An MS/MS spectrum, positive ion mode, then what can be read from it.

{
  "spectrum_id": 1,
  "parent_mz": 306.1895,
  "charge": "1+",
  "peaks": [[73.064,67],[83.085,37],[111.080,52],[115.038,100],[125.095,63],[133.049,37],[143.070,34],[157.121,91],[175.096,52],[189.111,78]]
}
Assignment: Composition C14H28NO6+; not identified further. Estimated probability 0.99. RT = 513 s.
Peak formulas, by exact mass: 189.111 = C9H17O4+ | 175.096 = C8H15O4+ | 157.121 = C9H17O2+ | 143.070 = C7H11O3+ | 133.049 = C5H9O4+ | 125.095 = C8H13O+ | 115.038 = C5H7O3+ | 111.080 = C7H11O+ | 83.085 = C6H11+ | 73.064 = C4H9O+

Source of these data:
Listed for the study as a whole: environmental samples, Synechococcus
MS platform: Q Exactive Plus
Study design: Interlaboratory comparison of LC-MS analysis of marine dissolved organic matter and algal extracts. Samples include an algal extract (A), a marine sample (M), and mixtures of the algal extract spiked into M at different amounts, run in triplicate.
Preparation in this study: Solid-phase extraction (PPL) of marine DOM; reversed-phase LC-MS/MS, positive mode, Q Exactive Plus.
Material: marine dissolved organic matter mixed with algal extract
Method: positive mode MS2, Q Exactive Plus
Data set: DOM Inter-Laboratory-LCMS-2021-Lab030
Keywords: DOM, Interlab study
